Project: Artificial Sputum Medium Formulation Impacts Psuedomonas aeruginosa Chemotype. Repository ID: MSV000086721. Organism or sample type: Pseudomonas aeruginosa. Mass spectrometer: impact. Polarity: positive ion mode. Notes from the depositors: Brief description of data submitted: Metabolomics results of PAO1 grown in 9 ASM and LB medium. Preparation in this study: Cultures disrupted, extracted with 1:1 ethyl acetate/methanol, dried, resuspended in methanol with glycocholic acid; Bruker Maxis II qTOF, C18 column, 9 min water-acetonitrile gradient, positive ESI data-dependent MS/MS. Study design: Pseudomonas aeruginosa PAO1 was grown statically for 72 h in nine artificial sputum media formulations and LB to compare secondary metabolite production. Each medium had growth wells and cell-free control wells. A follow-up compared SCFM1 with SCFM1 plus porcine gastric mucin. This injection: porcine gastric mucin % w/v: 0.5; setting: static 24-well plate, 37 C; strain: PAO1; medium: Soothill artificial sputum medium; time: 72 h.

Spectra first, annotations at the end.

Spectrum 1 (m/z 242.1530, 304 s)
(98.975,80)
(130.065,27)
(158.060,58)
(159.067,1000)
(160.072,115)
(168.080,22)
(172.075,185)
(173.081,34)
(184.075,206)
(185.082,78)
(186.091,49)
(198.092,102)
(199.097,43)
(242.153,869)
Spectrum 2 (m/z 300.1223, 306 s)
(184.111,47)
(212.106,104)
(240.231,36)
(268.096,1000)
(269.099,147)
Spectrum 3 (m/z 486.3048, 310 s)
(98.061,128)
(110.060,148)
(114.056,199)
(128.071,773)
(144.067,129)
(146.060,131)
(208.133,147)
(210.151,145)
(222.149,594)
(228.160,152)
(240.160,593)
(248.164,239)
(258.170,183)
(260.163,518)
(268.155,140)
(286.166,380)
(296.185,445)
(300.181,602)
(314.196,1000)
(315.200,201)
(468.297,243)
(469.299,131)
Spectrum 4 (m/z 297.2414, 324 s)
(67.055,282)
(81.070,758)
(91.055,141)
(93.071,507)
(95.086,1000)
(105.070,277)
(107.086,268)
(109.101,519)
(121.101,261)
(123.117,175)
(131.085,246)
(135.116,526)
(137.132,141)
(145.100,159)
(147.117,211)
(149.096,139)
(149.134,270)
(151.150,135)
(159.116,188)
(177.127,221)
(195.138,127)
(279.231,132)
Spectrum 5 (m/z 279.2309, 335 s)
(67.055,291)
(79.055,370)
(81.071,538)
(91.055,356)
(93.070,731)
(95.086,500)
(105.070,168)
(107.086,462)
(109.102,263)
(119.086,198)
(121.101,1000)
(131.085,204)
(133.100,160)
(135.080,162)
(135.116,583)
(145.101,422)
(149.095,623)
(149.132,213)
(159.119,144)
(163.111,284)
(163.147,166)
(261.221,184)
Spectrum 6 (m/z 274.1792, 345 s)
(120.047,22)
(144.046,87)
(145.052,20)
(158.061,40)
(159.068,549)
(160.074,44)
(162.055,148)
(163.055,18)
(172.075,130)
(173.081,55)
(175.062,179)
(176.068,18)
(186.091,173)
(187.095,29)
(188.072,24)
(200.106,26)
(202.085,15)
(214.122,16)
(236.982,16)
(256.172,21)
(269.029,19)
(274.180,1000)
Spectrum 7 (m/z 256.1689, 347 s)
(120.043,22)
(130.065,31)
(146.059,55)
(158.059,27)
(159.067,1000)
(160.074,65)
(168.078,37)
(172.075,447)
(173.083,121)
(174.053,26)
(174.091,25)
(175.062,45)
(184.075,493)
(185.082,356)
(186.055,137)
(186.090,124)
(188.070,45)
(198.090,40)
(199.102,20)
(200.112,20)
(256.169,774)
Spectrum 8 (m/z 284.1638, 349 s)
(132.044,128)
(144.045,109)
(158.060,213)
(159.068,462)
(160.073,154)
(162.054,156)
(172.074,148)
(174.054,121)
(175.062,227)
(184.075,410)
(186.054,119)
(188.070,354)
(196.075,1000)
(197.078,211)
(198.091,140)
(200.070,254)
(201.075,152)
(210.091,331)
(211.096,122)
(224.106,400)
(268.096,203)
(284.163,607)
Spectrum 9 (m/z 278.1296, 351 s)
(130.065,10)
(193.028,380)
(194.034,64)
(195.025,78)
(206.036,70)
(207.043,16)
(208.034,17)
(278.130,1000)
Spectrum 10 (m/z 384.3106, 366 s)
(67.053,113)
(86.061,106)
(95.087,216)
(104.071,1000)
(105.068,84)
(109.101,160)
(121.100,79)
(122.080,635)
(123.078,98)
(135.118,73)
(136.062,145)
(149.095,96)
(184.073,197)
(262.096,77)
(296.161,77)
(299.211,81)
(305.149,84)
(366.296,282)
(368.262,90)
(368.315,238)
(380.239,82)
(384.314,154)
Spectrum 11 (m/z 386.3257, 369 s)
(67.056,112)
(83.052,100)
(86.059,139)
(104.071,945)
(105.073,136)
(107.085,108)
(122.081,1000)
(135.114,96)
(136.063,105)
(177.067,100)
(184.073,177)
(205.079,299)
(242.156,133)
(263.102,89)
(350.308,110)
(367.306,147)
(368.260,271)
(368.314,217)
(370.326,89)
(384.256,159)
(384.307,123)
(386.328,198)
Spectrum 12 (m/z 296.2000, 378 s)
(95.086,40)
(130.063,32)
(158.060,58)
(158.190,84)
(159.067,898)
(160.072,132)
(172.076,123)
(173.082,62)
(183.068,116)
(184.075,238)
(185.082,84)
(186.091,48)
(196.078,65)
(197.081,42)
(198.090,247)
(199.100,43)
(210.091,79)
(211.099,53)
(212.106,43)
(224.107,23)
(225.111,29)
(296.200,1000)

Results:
1 (242.1530): Composition C16H20NO+; not identified further. Class: Quinolines and derivatives.
Peak formulas, by exact mass: 242.153 C16H20NO+ precursor | 198.092 C13H12NO+ (C3H8 lost) | 186.091 C12H12NO+ (C4H8 lost) | 184.075 C12H10NO+ (C4H10 lost) | 172.075 C11H10NO+ (C5H10 lost) | 159.067 C10H9NO+• | 158.060 C10H8NO+ (C6H12 lost)
2 (300.1223): Ion C17H18NO4+, likely [M+H]+ of C17H17NO4; structure open. Class: Coumarins and derivatives.
Candidates for C17H17NO4 [M+H]+, with the chance of each: 0.20 COC(=O)c1cc2cc3c4c(c2oc1=O)CCCN4CCC3 (in silico) | 0.80 not listed
Peak formulas, by exact mass: 268.096 C16H14NO3+ (CH4O lost) | 212.106 C14H14NO+ (C3H4O3 lost) | 184.111 C13H14N+ (C4H4O4 lost)
3 (486.3048): Ion C25H44NO8+; neutral C25H43NO8, RDBE 5; structure open.
Peak formulas, by exact mass: 468.297 C25H42NO7+ (H2O lost) | 314.196 C16H28NO5+ (C9H16O3 lost) | 300.181 C15H26NO5+ (C10H18O3 lost) | 296.185 C16H26NO4+ (C9H18O4 lost) | 286.166 C14H24NO5+ | 268.155 C14H22NO4+ | 260.163 C16H22NO2+ | 258.170 C13H24NO4+ | 248.164 C15H22NO2+ | 240.160 C13H22NO3+ | 228.160 C12H22NO3+ | 222.149 C13H20NO2+ | 208.133 C12H18NO2+ | 146.060 C9H8NO+ | 128.071 C6H10NO2+ | 110.060 C6H8NO+ | 98.061 C5H8NO+
4 (297.2414): Composition C18H33O3+; not identified further.
Peak formulas, by exact mass: 279.231 C18H31O2+ (H2O lost) | 195.138 C12H19O2+ (C6H14O lost) | 159.116 C12H15+ (C6H18O3 lost) | 149.096 C10H13O+ (C8H20O2 lost) | 147.117 C11H15+ (C7H18O3 lost) | 145.100 C11H13+ (C7H20O3 lost) | 137.132 C10H17+ (C8H16O3 lost) | 135.116 C10H15+ (C8H18O3 lost) | 131.085 C10H11+ (C8H22O3 lost) | 123.117 C9H15+ (C9H18O3 lost) | 121.101 C9H13+ (C9H20O3 lost) | 109.101 C8H13+ (C10H20O3 lost) | 107.086 C8H11+ (C10H22O3 lost) | 105.070 C8H9+ (C10H24O3 lost) | 95.086 C7H11+ | 91.055 C7H7+ | 81.070 C6H9+ | 67.055 C5H7+
5 (279.2309): Composition C18H31O2+; not identified further.
Peak formulas, by exact mass: 261.221 C18H29O+ (H2O lost) | 163.147 C12H19+ (C6H12O2 lost) | 163.111 C11H15O+ (C7H16O lost) | 149.132 C11H17+ (C7H14O2 lost) | 149.095 C10H13O+ (C8H18O lost) | 145.101 C11H13+ (C7H18O2 lost) | 135.116 C10H15+ (C8H16O2 lost) | 135.080 C9H11O+ (C9H20O lost) | 131.085 C10H11+ (C8H20O2 lost) | 121.101 C9H13+ (C9H18O2 lost) | 119.086 C9H11+ (C9H20O2 lost) | 109.102 C8H13+ (C10H18O2 lost) | 107.086 C8H11+ (C10H20O2 lost) | 105.070 C8H9+ (C10H22O2 lost) | 95.086 C7H11+ (C11H20O2 lost) | 93.070 C7H9+ (C11H22O2 lost) | 91.055 C7H7+ (C11H24O2 lost) | 79.055 C6H7+ | 67.055 C5H7+
6 (274.1792): Ion C17H24NO2+, likely [M+H]+ of C17H23NO2; structure open. Class: Quinolines and derivatives.
Candidates for C17H23NO2 [M+H]+, with the chance of each: 0.48 2-n-octyl-4-hydroxyquinoline N-oxide, CCCCCCCCc1cc(O)c2ccccc2[n+]1[O-] | 0.05 2-heptyl-1-methoxy-4(1H)-quinolinone, CCCCCCCc1cc(=O)c2ccccc2n1OC | 0.47 not listed
Peak formulas, by exact mass: 274.180 C17H24NO2+ precursor | 200.106 C13H14NO+ (C4H10O lost) | 186.091 C12H12NO+ (C5H12O lost) | 175.062 C10H9NO2+• | 172.075 C11H10NO+ (C6H14O lost) | 162.055 C9H8NO2+ (C8H16 lost) | 159.068 C10H9NO+• | 158.061 C10H8NO+ (C7H16O lost)
7 (256.1689): Level 4: C17H22NO+.
Peak formulas, by exact mass: 256.169 C17H22NO+ precursor | 185.082 C12H11NO+• | 184.075 C12H10NO+ (C5H12 lost) | 173.083 C11H11NO+• | 172.075 C11H10NO+ (C6H12 lost) | 159.067 C10H9NO+• | 146.059 C9H8NO+ (C8H14 lost)
8 (284.1638): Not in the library, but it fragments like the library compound (CCCCCC=CCc1c(C)c(O)c2ccccc2[n+]1[O-]) offset by -2.0157 = -H2. 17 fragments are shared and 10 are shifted. So [M+H]+ of C18H21NO2. Treat the relationship as a lead only.
Peak formulas, by exact mass: 284.163 C18H22NO2+ precursor | 224.106 C15H14NO+ (C3H8O lost) | 210.091 C14H12NO+ (C4H10O lost) | 200.070 C12H10NO2+ (C6H12 lost) | 198.091 C13H12NO+ (C5H10O lost) | 196.075 C13H10NO+ (C5H12O lost) | 188.070 C11H10NO2+ (C7H12 lost) | 186.054 C11H8NO2+ (C7H14 lost) | 184.075 C12H10NO+ (C6H12O lost) | 174.054 C10H8NO2+ (C8H14 lost) | 162.054 C9H8NO2+ (C9H14 lost) | 159.068 C10H9NO+• | 158.060 C10H8NO+ (C8H14O lost) | 144.045 C9H6NO+ (C9H16O lost) | 132.044 C8H6NO+ (C10H16O lost)
9 (278.1296): Ion C16H21ClNO+, likely [M+H]+ of C16H20ClNO; structure open. Class: Quinolines and derivatives.
Peak formulas, by exact mass: 278.130 C16H21ClNO+ precursor | 206.036 C11H9ClNO+ (C5H12 lost) | 193.028 C10H8ClNO+•
10 (384.3106): Composition C22H42NO4+; not identified further.
Peak formulas, by exact mass: 384.314 C22H42NO4+ precursor | 184.073 C9H12O4+• | 149.095 C10H13O+ | 135.118 C10H15+ | 122.080 C4H12NO3+ | 121.100 C9H13+ | 109.101 C8H13+ | 104.071 C4H10NO2+ | 67.053 C5H7+
11 (386.3257): Composition C22H44NO4+; not identified further.
Peak formulas, by exact mass: 386.328 C22H44NO4+ precursor | 368.314 C22H42NO3+ (H2O lost) | 122.081 C4H12NO3+ | 107.085 C8H11+ | 104.071 C4H10NO2+
12 (296.2000): Composition C20H26NO+; not identified further. Class: Quinolines and derivatives.
Peak formulas, by exact mass: 296.200 C20H26NO+ precursor | 212.106 C14H14NO+ (C6H12 lost) | 210.091 C14H12NO+ (C6H14 lost) | 198.090 C13H12NO+ (C7H14 lost) | 186.091 C12H12NO+ (C8H14 lost) | 184.075 C12H10NO+ (C8H16 lost) | 183.068 C12H9NO+• | 172.076 C11H10NO+ (C9H16 lost) | 159.067 C10H9NO+• | 158.060 C10H8NO+ (C10H18 lost) | 95.086 C7H11+
